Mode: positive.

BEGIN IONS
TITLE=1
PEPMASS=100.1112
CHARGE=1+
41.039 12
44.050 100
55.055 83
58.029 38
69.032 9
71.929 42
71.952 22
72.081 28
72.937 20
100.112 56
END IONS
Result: C6H14N+; most likely C6H13N as [M+H]+. No structure assigned. Estimated probability 0.95.
Assigned peaks: 100.112 = precursor | 72.081 = C4H10N+ | 55.055 = C4H7+ | 44.050 = C2H6N+ | 41.039 = C3H5+
Chance of each structure for C6H13N [M+H]+: CC1CCCCN1 0.23 | 4-Methylpiperidine, CC1CCNCC1 0.06 | Hexamethyleneimine, C1CCCNCC1 0.05 | Cyclohexylamine, NC1CCCCC1 0.05 | none of these 0.61

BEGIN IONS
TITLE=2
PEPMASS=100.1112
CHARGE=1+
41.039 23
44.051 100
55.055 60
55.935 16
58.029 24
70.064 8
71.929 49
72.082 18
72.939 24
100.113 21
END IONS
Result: C6H14N+; most likely C6H13N as [M+H]+. No structure assigned. Estimated probability 0.97.
Assigned peaks: 100.113 = precursor | 72.082 = C4H10N+ | 55.055 = C4H7+ | 44.051 = C2H6N+ | 41.039 = C3H5+
Chance of each structure for C6H13N [M+H]+: CC1CCCCN1 0.23 | 4-Methylpiperidine, CC1CCNCC1 0.06 | Hexamethyleneimine, C1CCCNCC1 0.05 | Cyclohexylamine, NC1CCCCC1 0.05 | none of these 0.61

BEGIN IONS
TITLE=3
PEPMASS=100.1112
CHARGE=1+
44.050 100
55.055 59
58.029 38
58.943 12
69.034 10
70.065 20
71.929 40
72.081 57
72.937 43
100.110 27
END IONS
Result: C6H14N+; most likely C6H13N as [M+H]+. No structure assigned. Estimated probability 0.95.
Assigned peaks: 72.081 = C4H10N+ | 70.065 = C4H8N+ | 55.055 = C4H7+ | 44.050 = C2H6N+
Chance of each structure for C6H13N [M+H]+: CC1CCCCN1 0.23 | 4-Methylpiperidine, CC1CCNCC1 0.06 | Hexamethyleneimine, C1CCCNCC1 0.05 | Cyclohexylamine, NC1CCCCC1 0.05 | none of these 0.61

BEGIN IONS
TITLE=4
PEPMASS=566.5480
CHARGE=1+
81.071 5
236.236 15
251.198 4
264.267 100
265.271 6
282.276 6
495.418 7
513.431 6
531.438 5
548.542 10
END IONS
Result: Cer 18:1;O2/18:0, C36H71NO3, [M+H]+; ceramide by its class-specific fragments.
Assigned peaks: 548.542 = C36H70NO2+ | 264.267 = C18H34N+ | 236.236 = C16H30N+ | 81.071 = C6H9+

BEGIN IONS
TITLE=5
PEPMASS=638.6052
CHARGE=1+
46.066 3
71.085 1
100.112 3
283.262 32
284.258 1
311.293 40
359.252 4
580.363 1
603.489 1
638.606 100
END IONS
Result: The ion is C40H80NO4+. Estimated probability 0.95.
Assigned peaks: 638.606 = precursor | 311.293 = C20H39O2+ | 283.262 = C18H35O2+

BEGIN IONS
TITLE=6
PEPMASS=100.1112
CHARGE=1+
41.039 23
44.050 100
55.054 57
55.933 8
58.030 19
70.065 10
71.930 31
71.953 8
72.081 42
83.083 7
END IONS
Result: C6H14N+; most likely C6H13N as [M+H]+. No structure assigned. Estimated probability 0.93.
Assigned peaks: 72.081 = C4H10N+ | 70.065 = C4H8N+ | 55.054 = C4H7+ | 44.050 = C2H6N+ | 41.039 = C3H5+
Chance of each structure for C6H13N [M+H]+: CC1CCCCN1 0.23 | 4-Methylpiperidine, CC1CCNCC1 0.06 | Hexamethyleneimine, C1CCCNCC1 0.05 | Cyclohexylamine, NC1CCCCC1 0.05 | none of these 0.61

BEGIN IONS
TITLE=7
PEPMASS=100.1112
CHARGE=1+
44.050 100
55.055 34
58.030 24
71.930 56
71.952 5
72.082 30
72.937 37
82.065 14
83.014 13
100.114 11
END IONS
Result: C6H14N+; most likely C6H13N as [M+H]+. No structure assigned. Estimated probability 0.95.
Assigned peaks: 72.082 = C4H10N+ | 55.055 = C4H7+ | 44.050 = C2H6N+
Chance of each structure for C6H13N [M+H]+: CC1CCCCN1 0.23 | 4-Methylpiperidine, CC1CCNCC1 0.06 | Hexamethyleneimine, C1CCCNCC1 0.05 | Cyclohexylamine, NC1CCCCC1 0.05 | none of these 0.61

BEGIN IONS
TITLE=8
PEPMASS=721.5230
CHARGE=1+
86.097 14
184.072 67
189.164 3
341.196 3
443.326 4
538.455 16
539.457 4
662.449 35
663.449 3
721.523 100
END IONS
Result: The ion is C39H75N2NaO6P+. Class: Sphingolipids. Estimated probability 0.98.
Assigned peaks: 721.523 = precursor | 663.449 = C35H65N2NaO6P+ | 662.449 = C36H66NNaO6P+ | 189.164 = C14H21+ | 86.097 = C5H12N+

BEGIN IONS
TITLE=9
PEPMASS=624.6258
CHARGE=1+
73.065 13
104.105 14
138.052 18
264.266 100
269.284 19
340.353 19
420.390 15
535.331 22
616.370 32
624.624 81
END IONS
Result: Unassigned.

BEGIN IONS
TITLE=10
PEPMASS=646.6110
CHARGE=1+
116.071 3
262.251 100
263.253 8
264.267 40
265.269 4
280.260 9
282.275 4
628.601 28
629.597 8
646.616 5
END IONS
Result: C42H80NO3+; most likely C42H79NO3 as [M+H]+. No structure assigned. Class: Sphingolipids. Estimated probability 0.94.
Assigned peaks: 646.616 = precursor | 628.601 = C42H78NO2+ | 264.267 = C18H34N+ | 262.251 = C18H32N+

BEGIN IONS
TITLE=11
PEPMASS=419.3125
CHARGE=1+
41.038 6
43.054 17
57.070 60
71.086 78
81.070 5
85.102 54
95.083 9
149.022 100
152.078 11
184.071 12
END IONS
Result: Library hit: Bis(3,5,5-trimethylhexyl) phthalate; C26H42O4; [M+H]+; CC(CCOC(=O)c1ccccc1C(=O)OCCC(C)CC(C)(C)C)CC(C)(C)C. Ambiguous: Maxacalcitol (C=C1C(=CC=C2CCCC3(C)C2CCC3C(C)OCCC(C)(C)O)CC(O)CC1O) fits too.
Assigned peaks: 149.022 = C8H5O3+ | 85.102 = C6H13+ | 71.086 = C5H11+ | 57.070 = C4H9+ | 43.054 = C3H7+

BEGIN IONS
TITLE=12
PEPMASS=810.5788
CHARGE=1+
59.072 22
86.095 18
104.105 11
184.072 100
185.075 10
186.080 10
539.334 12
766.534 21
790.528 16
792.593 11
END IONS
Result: Unknown.

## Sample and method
Organism or sample type: Homo sapiens
Mass spectrometer: 6545 Q-TOF LC/MS
Dataset: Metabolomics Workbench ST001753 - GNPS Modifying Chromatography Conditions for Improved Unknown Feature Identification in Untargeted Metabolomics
Tags: GNPS
Repository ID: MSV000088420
